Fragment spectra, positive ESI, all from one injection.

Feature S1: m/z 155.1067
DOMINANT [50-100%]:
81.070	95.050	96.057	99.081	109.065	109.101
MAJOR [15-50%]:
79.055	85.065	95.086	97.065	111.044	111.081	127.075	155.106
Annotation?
Composition C9H15O2+; not identified further. Observed at 555 s.
Peak formulas, by exact mass: 79.055: C6H7+; 81.070: C6H9+; 85.065: C5H9O+; 95.050: C6H7O+; 95.086: C7H11+; 97.065: C6H9O+; 99.081: C6H11O+; 109.065: C7H9O+; 109.101: C8H13+; 111.044: C6H7O2+; 111.081: C7H11O+; 127.075: C7H11O2+; 155.106: C9H15O2+ precursor

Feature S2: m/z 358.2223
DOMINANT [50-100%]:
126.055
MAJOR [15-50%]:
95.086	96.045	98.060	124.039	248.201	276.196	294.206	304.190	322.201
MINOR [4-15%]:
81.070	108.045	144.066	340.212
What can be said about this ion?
Likely formula C18H31NO6 ([M+H]+, ion C18H32NO6+). Observed at 556 s.
Peak formulas, by exact mass: 81.070: C6H9+; 95.086: C7H11+; 96.045: C5H6NO+; 98.060: C5H8NO+; 108.045: C6H6NO+; 124.039: C6H6NO2+; 126.055: C6H8NO2+; 144.066: C6H10NO3+; 248.201: C16H26NO+; 276.196: C17H26NO2+; 294.206: C17H28NO3+; 304.190: C18H26NO3+; 322.201: C18H28NO4+; 340.212: C18H30NO5+

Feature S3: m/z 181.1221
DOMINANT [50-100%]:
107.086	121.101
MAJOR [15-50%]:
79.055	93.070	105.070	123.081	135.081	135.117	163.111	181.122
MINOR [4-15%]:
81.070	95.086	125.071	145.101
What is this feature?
Likely formula C11H16O2 ([M+H]+, ion C11H17O2+). Observed at 557 s.
Peak formulas, by exact mass: 79.055: C6H7+; 81.070: C6H9+; 93.070: C7H9+; 95.086: C7H11+; 105.070: C8H9+; 107.086: C8H11+; 121.101: C9H13+; 123.081: C8H11O+; 135.081: C9H11O+; 135.117: C10H15+; 145.101: C11H13+; 163.111: C11H15O+; 181.122: C11H17O2+ precursor

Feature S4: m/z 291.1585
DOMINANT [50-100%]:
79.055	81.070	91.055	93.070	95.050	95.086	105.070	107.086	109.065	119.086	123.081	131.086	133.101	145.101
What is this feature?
Ion formula probably C17H23O4+. Observed at 556 s.
Peak formulas, by exact mass: 79.055: C6H7+; 81.070: C6H9+; 91.055: C7H7+; 93.070: C7H9+; 95.050: C6H7O+; 95.086: C7H11+; 105.070: C8H9+; 107.086: C8H11+; 109.065: C7H9O+; 119.086: C9H11+; 123.081: C8H11O+; 131.086: C10H11+; 133.101: C10H13+; 145.101: C11H13+

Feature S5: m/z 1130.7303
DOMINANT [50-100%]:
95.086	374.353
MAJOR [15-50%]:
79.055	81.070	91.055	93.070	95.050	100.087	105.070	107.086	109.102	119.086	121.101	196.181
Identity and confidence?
Composition C58H104N3O18+; not identified further. Observed at 554 s.
Peak formulas, by exact mass: 79.055: C6H7+; 81.070: C6H9+; 91.055: C7H7+; 93.070: C7H9+; 95.050: C6H7O+; 95.086: C7H11+; 100.087: C4H10N3+; 105.070: C8H9+; 107.086: C8H11+; 109.102: C8H13+; 119.086: C9H11+; 121.101: C9H13+; 196.181: C11H22N3+; 374.353: C24H44N3+

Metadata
Organism: Streptomyces sp. 11-1-2
Mass spectrometer: Q Exactive
Genotype: wild type
Time: 14 days
Medium: yeast extract-malt extract-starch agar
Material: agar culture ethyl acetate extract
Strain: 11-1-2
Data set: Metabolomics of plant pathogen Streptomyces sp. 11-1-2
